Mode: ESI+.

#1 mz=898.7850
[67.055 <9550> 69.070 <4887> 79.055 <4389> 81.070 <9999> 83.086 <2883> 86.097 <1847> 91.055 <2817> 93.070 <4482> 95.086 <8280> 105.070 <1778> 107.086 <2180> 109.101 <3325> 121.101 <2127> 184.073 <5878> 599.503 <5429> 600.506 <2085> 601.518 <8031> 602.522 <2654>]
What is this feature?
The ion is best explained as C57H104NO6+. RT = 4.3 min.
Assigned peaks: 67.055 = C5H7+; 69.070 = C5H9+; 79.055 = C6H7+; 81.070 = C6H9+; 83.086 = C6H11+; 86.097 = C5H12N+; 91.055 = C7H7+; 93.070 = C7H9+; 95.086 = C7H11+; 105.070 = C8H9+; 107.086 = C8H11+; 109.101 = C8H13+; 121.101 = C9H13+; 184.073 = C9H12O4+•; 599.503 = C39H67O4+; 601.518 = C39H69O4+

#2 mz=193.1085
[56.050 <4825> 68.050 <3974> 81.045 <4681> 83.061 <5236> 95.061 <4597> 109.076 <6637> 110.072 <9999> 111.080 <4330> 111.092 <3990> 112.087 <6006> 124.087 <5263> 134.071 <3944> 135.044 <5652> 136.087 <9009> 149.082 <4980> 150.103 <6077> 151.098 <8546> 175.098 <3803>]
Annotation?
Composition C9H13N4O+; not identified further. Another ion of the same compound would help confirm this. (p = 0.93). RT = 5.3 min.
Assigned peaks: 56.050 = C3H6N+; 68.050 = C4H6N+; 81.045 = C4H5N2+; 83.061 = C4H7N2+; 95.061 = C5H7N2+; 109.076 = C6H9N2+; 110.072 = C5H8N3+; 111.080 = C7H11O+; 111.092 = C6H11N2+; 112.087 = C5H10N3+; 124.087 = C6H10N3+; 134.071 = C7H8N3+; 136.087 = C7H10N3+; 149.082 = C7H9N4+; 150.103 = C8H12N3+; 151.098 = C7H11N4+; 175.098 = C9H11N4+

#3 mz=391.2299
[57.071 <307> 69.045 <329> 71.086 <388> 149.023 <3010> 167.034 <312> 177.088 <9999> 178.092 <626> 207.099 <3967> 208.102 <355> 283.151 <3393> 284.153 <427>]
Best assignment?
C15H30N6O6, seen as [M+H]+; assigned to Hexa(methoxymethyl)melamine, COCN(COC)c1nc(N(COC)COC)nc(N(COC)COC)n1. Class: Organonitrogen compounds. (p = 0.91). RT = 2.5 min.
Chance of each structure for C15H30N6O6 [M+H]+: Hexa(methoxymethyl)melamine, COCN(COC)c1nc(N(COC)COC)nc(N(COC)COC)n1, p=0.91; something else, p=0.09
Assigned peaks: 149.023 = C8H5O3+

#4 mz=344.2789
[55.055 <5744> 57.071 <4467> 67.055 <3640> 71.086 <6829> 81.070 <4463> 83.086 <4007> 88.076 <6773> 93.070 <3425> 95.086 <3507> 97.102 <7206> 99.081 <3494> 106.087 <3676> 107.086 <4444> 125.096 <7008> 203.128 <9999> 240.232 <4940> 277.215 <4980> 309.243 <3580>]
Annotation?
Composition C19H38NO4+; not identified further. (p = 0.98). RT = 2.9 min.
Assigned peaks: 55.055 = C4H7+; 57.071 = C4H9+; 67.055 = C5H7+; 71.086 = C5H11+; 81.070 = C6H9+; 83.086 = C6H11+; 93.070 = C7H9+; 95.086 = C7H11+; 97.102 = C7H13+; 99.081 = C6H11O+; 107.086 = C8H11+; 125.096 = C8H13O+; 203.128 = C10H19O4+; 240.232 = C15H30NO+; 309.243 = C19H33O3+

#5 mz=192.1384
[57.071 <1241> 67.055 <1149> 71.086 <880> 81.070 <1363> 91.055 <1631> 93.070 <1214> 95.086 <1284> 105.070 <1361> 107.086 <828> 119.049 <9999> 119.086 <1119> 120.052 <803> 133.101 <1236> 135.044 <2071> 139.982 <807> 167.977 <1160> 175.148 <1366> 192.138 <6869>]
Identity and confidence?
Composition C12H18NO+; not identified further. (p = 1.00). RT = 2.6 min.
Assigned peaks: 57.071 = C4H9+; 67.055 = C5H7+; 71.086 = C5H11+; 81.070 = C6H9+; 91.055 = C7H7+; 93.070 = C7H9+; 95.086 = C7H11+; 105.070 = C8H9+; 107.086 = C8H11+; 119.049 = C8H7O+; 119.086 = C9H11+; 133.101 = C10H13+; 192.138 = C12H18NO+ precursor

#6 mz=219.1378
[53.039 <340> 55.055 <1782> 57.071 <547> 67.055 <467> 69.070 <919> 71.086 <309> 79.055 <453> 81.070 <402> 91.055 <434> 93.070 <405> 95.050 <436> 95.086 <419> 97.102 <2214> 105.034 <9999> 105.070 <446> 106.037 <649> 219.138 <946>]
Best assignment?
Composition C14H19O2+; not identified further. Class: Benzene and substituted derivatives. (p = 0.99). RT = 2.8 min.
Assigned peaks: 55.055 = C4H7+; 57.071 = C4H9+; 67.055 = C5H7+; 69.070 = C5H9+; 79.055 = C6H7+; 81.070 = C6H9+; 91.055 = C7H7+; 93.070 = C7H9+; 95.050 = C6H7O+; 95.086 = C7H11+; 97.102 = C7H13+; 105.034 = C7H5O+; 105.070 = C8H9+; 219.138 = C14H19O2+ precursor

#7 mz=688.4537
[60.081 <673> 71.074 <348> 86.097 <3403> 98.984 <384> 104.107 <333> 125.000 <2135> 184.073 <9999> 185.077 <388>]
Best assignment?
Level 3: related to PC 28:3;O3, with -O2 (-31.9898 Da). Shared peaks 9, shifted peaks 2. So [M+H]+ of C36H66NO9P. Probably two oxygens fewer; the site is not known. Treat the relationship as a lead only. RT = 3.1 min.
Assigned peaks: 86.097 = C5H12N+; 104.107 = C5H14NO+; 125.000 = C2H6O4P+; 184.073 = C5H15NO4P+

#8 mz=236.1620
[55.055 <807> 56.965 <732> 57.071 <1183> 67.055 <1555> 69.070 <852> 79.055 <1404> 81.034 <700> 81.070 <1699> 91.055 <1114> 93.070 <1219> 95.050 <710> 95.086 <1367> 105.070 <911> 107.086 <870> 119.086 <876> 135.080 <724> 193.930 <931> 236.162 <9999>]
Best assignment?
Composition C12H23NNaO2+; not identified further. Another ion of the same compound would help confirm this. (p = 0.97). RT = 2.5 min.
Assigned peaks: 55.055 = C4H7+; 57.071 = C4H9+; 67.055 = C5H7+; 69.070 = C5H9+; 79.055 = C6H7+; 81.034 = C5H5O+; 81.070 = C6H9+; 91.055 = C7H7+; 93.070 = C7H9+; 95.050 = C6H7O+; 95.086 = C7H11+; 105.070 = C8H9+; 107.086 = C8H11+; 119.086 = C9H11+; 135.080 = C9H11O+; 236.162 = C12H23NNaO2+ precursor

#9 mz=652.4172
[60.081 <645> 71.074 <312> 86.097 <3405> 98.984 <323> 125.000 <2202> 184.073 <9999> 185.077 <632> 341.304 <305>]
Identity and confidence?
Composition C32H63NO10P+; not identified further. (p = 0.99). RT = 2.9 min.
Assigned peaks: 60.081 = C3H10N+; 86.097 = C5H12N+; 125.000 = C2H6O4P+; 184.073 = C5H15NO4P+

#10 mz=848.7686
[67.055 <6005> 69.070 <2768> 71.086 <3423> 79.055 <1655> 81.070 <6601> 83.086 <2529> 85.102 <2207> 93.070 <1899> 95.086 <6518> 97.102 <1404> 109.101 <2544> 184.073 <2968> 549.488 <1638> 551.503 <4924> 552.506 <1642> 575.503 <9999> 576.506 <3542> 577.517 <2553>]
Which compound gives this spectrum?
[M+NH4]+ of TG 50:2, C53H98O6 (rule-based lipid annotation). RT = 5.1 min.
Assigned peaks: 67.055 = C5H7+; 69.070 = C5H9+; 71.086 = C5H11+; 79.055 = C6H7+; 81.070 = C6H9+; 83.086 = C6H11+; 85.102 = C6H13+; 93.070 = C7H9+; 95.086 = C7H11+; 97.102 = C7H13+; 109.101 = C8H13+; 549.488 = C35H65O4+; 551.503 = C35H67O4+; 575.503 = C37H67O4+

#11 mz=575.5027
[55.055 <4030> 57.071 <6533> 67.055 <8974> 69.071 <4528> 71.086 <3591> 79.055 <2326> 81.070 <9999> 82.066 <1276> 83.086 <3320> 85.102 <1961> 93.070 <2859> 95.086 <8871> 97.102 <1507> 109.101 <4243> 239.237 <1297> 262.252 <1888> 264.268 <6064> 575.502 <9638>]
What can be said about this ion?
Composition C37H67O4+; not identified further. Class: Glycerolipids. (p = 1.00). RT = 4.9 min.
Assigned peaks: 55.055 = C4H7+; 57.071 = C4H9+; 67.055 = C5H7+; 69.071 = C5H9+; 71.086 = C5H11+; 79.055 = C6H7+; 81.070 = C6H9+; 83.086 = C6H11+; 85.102 = C6H13+; 93.070 = C7H9+; 95.086 = C7H11+; 97.102 = C7H13+; 109.101 = C8H13+; 239.237 = C16H31O+; 575.502 = C37H67O4+ precursor

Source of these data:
Organism or sample type: Mus musculus
MS platform: Q Exactive
Preparation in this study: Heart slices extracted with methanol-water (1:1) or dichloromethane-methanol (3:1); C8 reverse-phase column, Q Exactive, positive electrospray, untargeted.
Method: C8 column, positive mode, Q Exactive
Material: heart slices
Extract: dichloromethane-methanol (3:1)
Project: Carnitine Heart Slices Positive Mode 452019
